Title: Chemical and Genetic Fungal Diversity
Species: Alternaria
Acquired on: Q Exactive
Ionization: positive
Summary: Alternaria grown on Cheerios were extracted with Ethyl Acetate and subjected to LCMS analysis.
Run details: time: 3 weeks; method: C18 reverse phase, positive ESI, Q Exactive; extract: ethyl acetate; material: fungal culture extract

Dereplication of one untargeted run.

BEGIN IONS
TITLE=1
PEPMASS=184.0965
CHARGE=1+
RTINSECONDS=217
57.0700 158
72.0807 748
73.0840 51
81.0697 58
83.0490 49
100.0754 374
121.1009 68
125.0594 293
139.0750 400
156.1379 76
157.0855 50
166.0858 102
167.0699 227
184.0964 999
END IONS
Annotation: Main product ions: 139.0750 C8H11O2+, 100.0754 C5H10NO+, 72.0807 C4H10N+. Composition C9H14NO3+; not identified further. Estimated probability 1.00.

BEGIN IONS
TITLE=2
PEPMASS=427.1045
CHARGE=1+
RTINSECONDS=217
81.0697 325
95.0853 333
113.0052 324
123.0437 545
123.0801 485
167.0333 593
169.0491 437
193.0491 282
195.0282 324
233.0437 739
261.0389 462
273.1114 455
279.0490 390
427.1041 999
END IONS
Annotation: Fragment formulas: 233.0437 C12H9O5+, 167.0333 C8H7O4+, 123.0437 C7H7O2+. Composition C19H23O9S+; not identified further. Estimated probability 0.99.

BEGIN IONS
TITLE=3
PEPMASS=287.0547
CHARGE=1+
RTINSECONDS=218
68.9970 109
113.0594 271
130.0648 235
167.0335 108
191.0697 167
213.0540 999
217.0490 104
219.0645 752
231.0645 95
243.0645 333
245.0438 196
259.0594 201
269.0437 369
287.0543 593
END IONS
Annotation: Main product ions: 269.0437 C15H9O5+, 213.0540 C13H9O3+. Composition C15H11O6+; not identified further. Estimated probability 1.00.

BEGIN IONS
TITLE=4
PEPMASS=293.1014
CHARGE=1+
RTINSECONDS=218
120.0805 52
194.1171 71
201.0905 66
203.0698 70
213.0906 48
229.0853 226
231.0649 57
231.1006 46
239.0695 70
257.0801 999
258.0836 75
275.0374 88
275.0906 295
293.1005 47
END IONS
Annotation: Main product ions: 275.0906 C15H15O5+, 257.0801 C15H13O4+, 239.0695 C15H11O3+, 229.0853 C14H13O3+. [M+H]+ of C15H16O6. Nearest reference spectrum Altenuene, OC1C=C2c3cc(OC)cc(O)c3C(=O)OC2(C)CC1O; the fit is partial, so an isomer is as likely. Class: Organoheterocyclic compounds / Benzopyrans.

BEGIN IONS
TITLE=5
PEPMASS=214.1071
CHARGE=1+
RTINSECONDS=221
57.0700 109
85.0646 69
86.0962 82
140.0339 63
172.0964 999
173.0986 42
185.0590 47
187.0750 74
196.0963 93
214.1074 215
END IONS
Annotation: Assigned ions: 196.0963 C10H14NO3+, 172.0964 C8H14NO3+, 86.0962 C5H12N+, 57.0700 C4H9+. Composition C10H16NO4+; not identified further. Estimated probability 1.00.

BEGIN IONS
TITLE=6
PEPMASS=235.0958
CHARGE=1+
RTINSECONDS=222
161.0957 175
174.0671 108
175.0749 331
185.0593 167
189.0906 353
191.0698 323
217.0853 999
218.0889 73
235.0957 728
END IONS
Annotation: Fragments: 217.0853 C13H13O3+, 189.0906 C12H13O2+. Likely formula C13H14O4 ([M+H]+, ion C13H15O4+). Estimated probability 0.83.

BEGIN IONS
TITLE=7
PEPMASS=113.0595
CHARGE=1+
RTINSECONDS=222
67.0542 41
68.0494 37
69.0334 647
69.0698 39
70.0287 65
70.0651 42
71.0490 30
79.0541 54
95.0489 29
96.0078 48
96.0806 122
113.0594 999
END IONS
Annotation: Peaks explained: 69.0698 C5H9+, 69.0334 C4H5O+, 67.0542 C5H7+. Composition C6H9O2+; not identified further. Estimated probability 1.00.
Ranked candidates for C6H10O3 [M+H-H2O]+: (Hydroxyethyl)methacrylate, C=C(C)C(=O)OCCO 0.39 | something else 0.61

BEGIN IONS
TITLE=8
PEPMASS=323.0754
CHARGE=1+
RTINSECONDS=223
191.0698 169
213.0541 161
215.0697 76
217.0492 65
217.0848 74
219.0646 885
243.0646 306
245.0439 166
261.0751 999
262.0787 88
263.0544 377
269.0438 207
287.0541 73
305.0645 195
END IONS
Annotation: Peaks explained: 261.0751 C14H13O5+, 219.0646 C12H11O4+. Likely formula C15H14O8 ([M+H]+, ion C15H15O8+). Estimated probability 0.99.
Ranked candidates for C15H14O8 [M+H]+: COc1cc(O)c(C(=O)O)c(C2=CC(=O)OC2(C)CC(=O)O)c1 0.32 | COc1cc(O)c2c(c1)C1(CC(=O)O)OC(=O)CC1(C)OC2=O 0.08 | COc1cc(O)c2c(c1)C(=CC(=O)O)C(C)(CC(=O)O)OC2=O 0.06 | something else 0.54

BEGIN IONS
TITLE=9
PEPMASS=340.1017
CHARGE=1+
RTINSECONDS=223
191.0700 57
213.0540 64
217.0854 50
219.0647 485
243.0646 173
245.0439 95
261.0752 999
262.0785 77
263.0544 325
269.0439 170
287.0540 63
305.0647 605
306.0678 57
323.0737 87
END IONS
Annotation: Fragment formulas: 305.0647 C15H13O7+, 263.0544 C13H11O6+, 261.0752 C14H13O5+, 219.0647 C12H11O4+. Composition C15H18NO8+; not identified further. Estimated probability 1.00.

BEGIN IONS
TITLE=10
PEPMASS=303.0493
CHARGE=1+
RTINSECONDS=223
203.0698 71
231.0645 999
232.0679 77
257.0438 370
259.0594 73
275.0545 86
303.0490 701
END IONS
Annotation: Fragments: 275.0545 C14H11O6+, 257.0438 C14H9O5+, 231.0645 C13H11O4+. Composition C15H11O7+; not identified further. Estimated probability 1.00.

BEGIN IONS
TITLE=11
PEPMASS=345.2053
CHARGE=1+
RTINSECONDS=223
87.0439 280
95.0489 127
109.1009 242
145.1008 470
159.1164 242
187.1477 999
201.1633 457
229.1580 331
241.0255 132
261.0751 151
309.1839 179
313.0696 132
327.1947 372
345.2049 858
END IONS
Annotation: Assigned ions: 327.1947 C21H27O3+, 201.1633 C15H21+, 187.1477 C14H19+, 145.1008 C11H13+. Composition C21H29O4+; not identified further. Estimated probability 1.00.

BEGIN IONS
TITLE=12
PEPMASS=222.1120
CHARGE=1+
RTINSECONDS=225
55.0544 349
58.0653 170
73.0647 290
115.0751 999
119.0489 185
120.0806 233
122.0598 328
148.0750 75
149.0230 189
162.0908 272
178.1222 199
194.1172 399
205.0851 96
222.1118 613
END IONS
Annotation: Assigned ions: 194.1172 C11H16NO2+, 115.0751 C6H11O2+. Composition C12H16NO3+; not identified further. Estimated probability 0.99.

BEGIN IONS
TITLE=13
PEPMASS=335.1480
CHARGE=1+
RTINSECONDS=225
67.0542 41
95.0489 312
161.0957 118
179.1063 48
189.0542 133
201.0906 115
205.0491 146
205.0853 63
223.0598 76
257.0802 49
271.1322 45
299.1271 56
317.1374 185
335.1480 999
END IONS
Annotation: Likely formula C18H22O6 ([M+H]+, ion C18H23O6+). Estimated probability 0.77.

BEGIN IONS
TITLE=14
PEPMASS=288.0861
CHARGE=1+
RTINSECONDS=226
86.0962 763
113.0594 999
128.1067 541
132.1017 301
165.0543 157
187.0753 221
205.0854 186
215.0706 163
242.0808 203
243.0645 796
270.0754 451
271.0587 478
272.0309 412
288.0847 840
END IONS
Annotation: Main product ions: 271.0587 C15H11O5+, 243.0645 C14H11O4+, 113.0594 C6H9O2+. Composition C15H14NO5+; not identified further. Estimated probability 1.00.

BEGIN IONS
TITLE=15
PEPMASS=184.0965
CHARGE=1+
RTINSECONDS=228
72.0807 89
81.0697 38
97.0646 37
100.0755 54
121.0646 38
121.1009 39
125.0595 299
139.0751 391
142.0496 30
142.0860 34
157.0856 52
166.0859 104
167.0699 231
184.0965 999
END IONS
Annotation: Assigned ions: 167.0699 C9H11O3+, 166.0859 C9H12NO2+, 139.0751 C8H11O2+, 125.0595 C7H9O2+. Likely formula C9H13NO3 ([M+H]+, ion C9H14NO3+). Estimated probability 0.92.
Ranked candidates for C9H13NO3 [M+H]+: 3-Aipta, CC(=O)C1=C(O)C(C(C)C)NC1=O 0.15 | something else 0.85

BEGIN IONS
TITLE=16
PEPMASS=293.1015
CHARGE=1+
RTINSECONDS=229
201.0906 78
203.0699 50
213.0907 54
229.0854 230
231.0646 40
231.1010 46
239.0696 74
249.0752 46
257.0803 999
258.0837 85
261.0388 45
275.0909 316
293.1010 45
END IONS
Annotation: Assigned ions: 275.0909 C15H15O5+, 257.0803 C15H13O4+, 239.0696 C15H11O3+, 229.0854 C14H13O3+, 213.0907 C14H13O2+, 201.0906 C13H13O2+. Formula C15H16O6, ion [M+H]+. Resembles Altenuene (COc1cc(O)c2c(c1)C1=CC(O)C(O)CC1(C)OC2=O) but not peak for peak; possibly an isomer. Class: Benzopyrans.

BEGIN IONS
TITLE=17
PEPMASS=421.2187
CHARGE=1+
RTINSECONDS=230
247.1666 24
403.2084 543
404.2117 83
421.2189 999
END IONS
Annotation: Peaks explained: 403.2084 C21H32NaO6+, 247.1666 C14H24NaO2+. Likely formula C21H34O7 ([M+Na]+, ion C21H34NaO7+). Estimated probability 0.96.

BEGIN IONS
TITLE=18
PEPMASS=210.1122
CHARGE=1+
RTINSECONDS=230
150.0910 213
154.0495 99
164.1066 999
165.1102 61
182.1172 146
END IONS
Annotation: Fragment formulas: 182.1172 C10H16NO2+, 164.1066 C10H14NO+, 154.0495 C7H8NO3+, 150.0910 C9H12NO+. Composition C11H16NO3+; not identified further. Estimated probability 1.00.

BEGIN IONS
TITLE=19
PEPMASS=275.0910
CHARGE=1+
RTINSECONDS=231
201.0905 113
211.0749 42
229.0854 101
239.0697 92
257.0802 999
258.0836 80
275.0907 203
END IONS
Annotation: Assigned ions: 257.0802 C15H13O4+, 229.0854 C14H13O3+, 201.0905 C13H13O2+. Composition C15H15O5+; not identified further. Likely class: Benzopyrans. Estimated probability 1.00.

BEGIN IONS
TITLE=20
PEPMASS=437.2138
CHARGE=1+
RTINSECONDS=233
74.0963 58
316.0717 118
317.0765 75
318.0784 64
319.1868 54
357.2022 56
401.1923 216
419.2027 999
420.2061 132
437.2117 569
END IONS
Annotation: Assigned ions: 419.2027 C21H32NaO7+, 357.2022 C20H30NaO4+. Likely formula C21H34O8 ([M+Na]+, ion C21H34NaO8+). Estimated probability 0.96.
